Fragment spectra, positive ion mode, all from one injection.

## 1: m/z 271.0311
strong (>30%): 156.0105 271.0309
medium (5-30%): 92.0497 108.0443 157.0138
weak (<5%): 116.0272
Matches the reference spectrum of sulfamethizole. Formula C9H10N4O2S2, ion [M+H]+, structure Cc1nnc(NS(=O)(=O)c2ccc(N)cc2)s1. Stereochemistry is not determined. RT = 2.5 min.
Fragment ions: 92.0497: C6H6N+; 108.0443: C6H6NO+; 116.0272: C3H6N3S+; 156.0105: C6H6NO2S+; 271.0309: C9H11N4O2S2+ precursor

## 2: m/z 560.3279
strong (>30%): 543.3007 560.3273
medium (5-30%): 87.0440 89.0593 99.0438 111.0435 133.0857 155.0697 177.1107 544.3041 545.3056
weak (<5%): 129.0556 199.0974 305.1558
Likely formula C24H46O13 ([M+NH4]+, ion C24H50NO13+). RT = 2.8 min.
Fragment ions: 87.0440: C4H7O2+; 89.0593: C4H9O2+; 99.0438: C5H7O2+; 111.0435: C6H7O2+; 133.0857: C6H13O3+; 155.0697: C8H11O3+; 177.1107: C8H17O4+; 543.3007: C24H47O13+ (NH3 lost); 560.3273: C24H50NO13+ precursor

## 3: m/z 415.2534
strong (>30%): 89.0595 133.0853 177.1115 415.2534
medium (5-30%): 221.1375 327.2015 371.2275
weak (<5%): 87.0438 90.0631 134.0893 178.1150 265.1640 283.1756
[M+H]+ of Nonaethylene glycol (C18H38O10); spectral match. OCCOCCOCCOCCOCCOCCOCCOCCOCCO. RT = 2.6 min.
Fragment ions: 87.0438: C4H7O2+; 89.0595: C4H9O2+; 133.0853: C6H13O3+; 177.1115: C8H17O4+; 221.1375: C10H21O5+; 265.1640: C12H25O6+; 283.1756: C12H27O7+; 327.2015: C14H31O8+ (C4H8O2 lost); 371.2275: C16H35O9+ (C2H4O lost); 415.2534: C18H39O10+ precursor

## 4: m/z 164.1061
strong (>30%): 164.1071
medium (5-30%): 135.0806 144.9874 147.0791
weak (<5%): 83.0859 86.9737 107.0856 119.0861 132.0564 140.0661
The ion is C10H14NO+. RT = 0.6 min.
Fragment ions: 83.0859: C6H11+ (C4H3NO lost); 107.0856: C8H11+ (C2H3NO lost); 119.0861: C9H11+ (CH3NO lost); 132.0564: C9H8O+•; 135.0806: C9H11O+ (CH3N lost); 147.0791: C10H11O+ (NH3 lost); 164.1071: C10H14NO+ precursor

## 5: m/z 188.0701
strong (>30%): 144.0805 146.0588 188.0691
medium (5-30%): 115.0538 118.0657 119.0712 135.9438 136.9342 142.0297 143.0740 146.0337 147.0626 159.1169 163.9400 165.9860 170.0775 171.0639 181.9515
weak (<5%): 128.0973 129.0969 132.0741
The ion is C11H10NO2+. RT = 1.6 min.
Fragment ions: 115.0538: C9H7+ (C2H3NO2 lost); 118.0657: C8H8N+ (C3H2O2 lost); 144.0805: C10H10N+ (CO2 lost); 146.0588: C9H8NO+ (C2H2O lost); 188.0691: C11H10NO2+ precursor

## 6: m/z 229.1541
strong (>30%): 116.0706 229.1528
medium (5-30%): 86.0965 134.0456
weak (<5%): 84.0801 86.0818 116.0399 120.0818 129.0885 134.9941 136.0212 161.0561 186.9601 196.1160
Likely formula C11H20N2O3 ([M+H]+, ion C11H21N2O3+). Class: Carboxylic acids and derivatives. RT = 2.0 min.
Fragment ions: 84.0801: C5H10N+; 86.0965: C5H12N+; 116.0706: C5H10NO2+; 229.1528: C11H21N2O3+ precursor

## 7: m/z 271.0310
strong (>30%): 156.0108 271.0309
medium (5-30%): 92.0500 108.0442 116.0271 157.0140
Putatively sulfamethizole (C9H10N4O2S2, [M+H]+): Cc1nnc(NS(=O)(=O)c2ccc(N)cc2)s1. RT = 2.5 min.
Fragment ions: 92.0500: C6H6N+; 108.0442: C6H6NO+; 116.0271: C3H6N3S+; 156.0108: C6H6NO2S+; 271.0309: C9H11N4O2S2+ precursor

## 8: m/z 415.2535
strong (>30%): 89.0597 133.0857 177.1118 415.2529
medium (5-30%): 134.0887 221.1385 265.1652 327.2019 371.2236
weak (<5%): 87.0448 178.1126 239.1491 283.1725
Neutral formula C18H38O10 ([M+H]+); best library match Nonaethylene glycol, SMILES OCCOCCOCCOCCOCCOCCOCCOCCOCCO. Regioisomers cannot be ruled out by MS2. RT = 2.6 min.
Fragment ions: 87.0448: C4H7O2+; 89.0597: C4H9O2+; 133.0857: C6H13O3+; 177.1118: C8H17O4+; 221.1385: C10H21O5+; 239.1491: C10H23O6+; 265.1652: C12H25O6+; 283.1725: C12H27O7+; 327.2019: C14H31O8+ (C4H8O2 lost); 371.2236: C16H35O9+ (C2H4O lost); 415.2529: C18H39O10+ precursor

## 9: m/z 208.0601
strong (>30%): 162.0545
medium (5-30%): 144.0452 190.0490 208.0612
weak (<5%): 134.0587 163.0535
Likely formula C10H9NO4 ([M+H]+, ion C10H10NO4+). RT = 1.1 min.
Possible structures for C10H9NO4 [M+H]+ (probability): 2-(6-hydroxy-2-oxo-1,3-dihydroindol-3-yl)acetic acid, O=C(O)CC1C(=O)Nc2cc(O)ccc21: 0.08; 2-(7-hydroxy-2-oxo-1,3-dihydroindol-3-yl)acetic acid, O=C(O)CC1C(=O)Nc2c(O)cccc21: 0.07; 2-(5-hydroxy-2-oxo-1,3-dihydroindol-3-yl)acetic acid, O=C(O)CC1C(=O)Nc2ccc(O)cc21 (in silico): 0.05; not listed: 0.80
Fragment ions: 162.0545: C9H8NO2+ (CH2O2 lost); 190.0490: C10H8NO3+ (H2O lost); 208.0612: C10H10NO4+ precursor

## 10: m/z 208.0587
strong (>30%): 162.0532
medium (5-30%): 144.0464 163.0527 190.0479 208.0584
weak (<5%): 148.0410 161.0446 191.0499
Likely formula C10H9NO4 ([M+H]+, ion C10H10NO4+). RT = 1.1 min.
Possible structures for C10H9NO4 [M+H]+ (probability): 2-(6-hydroxy-2-oxo-1,3-dihydroindol-3-yl)acetic acid, O=C(O)CC1C(=O)Nc2cc(O)ccc21: 0.08; 2-(7-hydroxy-2-oxo-1,3-dihydroindol-3-yl)acetic acid, O=C(O)CC1C(=O)Nc2c(O)cccc21: 0.07; 2-(5-hydroxy-2-oxo-1,3-dihydroindol-3-yl)acetic acid, O=C(O)CC1C(=O)Nc2ccc(O)cc21 (in silico): 0.05; not listed: 0.80
Fragment ions: 162.0532: C9H8NO2+ (CH2O2 lost); 190.0479: C10H8NO3+ (H2O lost); 208.0584: C10H10NO4+ precursor

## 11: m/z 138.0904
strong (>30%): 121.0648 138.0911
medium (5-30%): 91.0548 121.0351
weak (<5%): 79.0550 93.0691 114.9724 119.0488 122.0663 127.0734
The ion is C8H12NO+. RT = 0.6 min.
Fragment ions: 79.0550: C6H7+ (C2H5NO lost); 91.0548: C7H7+ (CH5NO lost); 93.0691: C7H9+ (CH3NO lost); 121.0648: C8H9O+ (NH3 lost); 138.0911: C8H12NO+ precursor

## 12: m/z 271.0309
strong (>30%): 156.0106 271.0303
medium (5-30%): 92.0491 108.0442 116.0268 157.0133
Level 2: sulfamethizole | C9H10N4O2S2 | [M+H]+ | Cc1nnc(NS(=O)(=O)c2ccc(N)cc2)s1 No standard was run, so an isomer is possible. RT = 2.5 min.
Fragment ions: 92.0491: C6H6N+; 108.0442: C6H6NO+; 116.0268: C3H6N3S+; 156.0106: C6H6NO2S+; 271.0303: C9H11N4O2S2+ precursor

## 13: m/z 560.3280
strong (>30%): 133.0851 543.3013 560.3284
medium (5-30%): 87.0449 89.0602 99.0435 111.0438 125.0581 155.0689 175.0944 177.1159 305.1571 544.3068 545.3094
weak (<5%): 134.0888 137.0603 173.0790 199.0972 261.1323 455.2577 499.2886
Likely formula C24H46O13 ([M+NH4]+, ion C24H50NO13+). RT = 2.8 min.
Fragment ions: 87.0449: C4H7O2+; 89.0602: C4H9O2+; 99.0435: C5H7O2+; 111.0438: C6H7O2+; 125.0581: C7H9O2+; 133.0851: C6H13O3+; 137.0603: C8H9O2+; 155.0689: C8H11O3+; 173.0790: C8H13O4+; 199.0972: C10H15O4+; 305.1571: C14H25O7+; 543.3013: C24H47O13+ (NH3 lost); 560.3284: C24H50NO13+ precursor

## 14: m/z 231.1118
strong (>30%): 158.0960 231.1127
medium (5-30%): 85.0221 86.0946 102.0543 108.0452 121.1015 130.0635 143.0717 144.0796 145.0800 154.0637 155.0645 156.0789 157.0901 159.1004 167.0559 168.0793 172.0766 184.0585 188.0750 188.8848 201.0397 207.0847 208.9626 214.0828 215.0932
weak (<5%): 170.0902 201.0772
Level 3: C13H14N2O2 | [M+H]+ | Tetrahydroharman-3-carboxylic acid or isomer | CC1NC(C(=O)O)Cc2c1[nH]c1ccccc21. RT = 2.2 min.
Fragment ions: 130.0635: C9H8N+; 143.0717: C10H9N+•; 144.0796: C10H10N+ (C3H5NO2 lost); 154.0637: C11H8N+ (C2H7NO2 lost); 158.0960: C11H12N+ (C2H3NO2 lost); 168.0793: C12H10N+ (CH5NO2 lost); 231.1127: C13H15N2O2+ precursor

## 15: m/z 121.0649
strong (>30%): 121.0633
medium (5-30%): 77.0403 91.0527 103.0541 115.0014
The ion is C8H9O+. RT = 0.6 min.
Fragment ions: 91.0527: C7H7+ (CH2O lost); 103.0541: C8H7+ (H2O lost); 121.0633: C8H9O+ precursor

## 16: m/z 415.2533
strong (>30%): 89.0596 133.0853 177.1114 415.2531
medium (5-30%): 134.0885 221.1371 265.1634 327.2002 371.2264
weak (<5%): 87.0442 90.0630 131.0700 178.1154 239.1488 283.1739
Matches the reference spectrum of Nonaethylene glycol. Formula C18H38O10, ion [M+H]+, structure OCCOCCOCCOCCOCCOCCOCCOCCOCCO. Stereochemistry is not determined. RT = 2.6 min.
Fragment ions: 87.0442: C4H7O2+; 89.0596: C4H9O2+; 131.0700: C6H11O3+; 133.0853: C6H13O3+; 177.1114: C8H17O4+; 221.1371: C10H21O5+; 239.1488: C10H23O6+; 265.1634: C12H25O6+; 283.1739: C12H27O7+; 327.2002: C14H31O8+ (C4H8O2 lost); 371.2264: C16H35O9+ (C2H4O lost); 415.2531: C18H39O10+ precursor

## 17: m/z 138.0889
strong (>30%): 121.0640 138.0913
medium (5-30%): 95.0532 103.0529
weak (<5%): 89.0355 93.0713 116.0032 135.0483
The ion is C8H12NO+. RT = 0.6 min.
Fragment ions: 103.0529: C8H7+ (H2O + NH3 lost); 121.0640: C8H9O+ (NH3 lost); 138.0913: C8H12NO+ precursor

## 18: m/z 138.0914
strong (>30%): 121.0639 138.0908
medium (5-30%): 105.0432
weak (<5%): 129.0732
The ion is C8H12NO+. RT = 0.6 min.
Fragment ions: 121.0639: C8H9O+ (NH3 lost); 138.0908: C8H12NO+ precursor

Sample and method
Sample origin: Homo sapiens
Instrument: maXis
Study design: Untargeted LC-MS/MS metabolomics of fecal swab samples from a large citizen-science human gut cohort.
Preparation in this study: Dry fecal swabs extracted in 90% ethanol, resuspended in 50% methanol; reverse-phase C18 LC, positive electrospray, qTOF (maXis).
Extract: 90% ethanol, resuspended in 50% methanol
Material: feces
Clinical group: healthy
Dataset: AmericanGut3K dataset
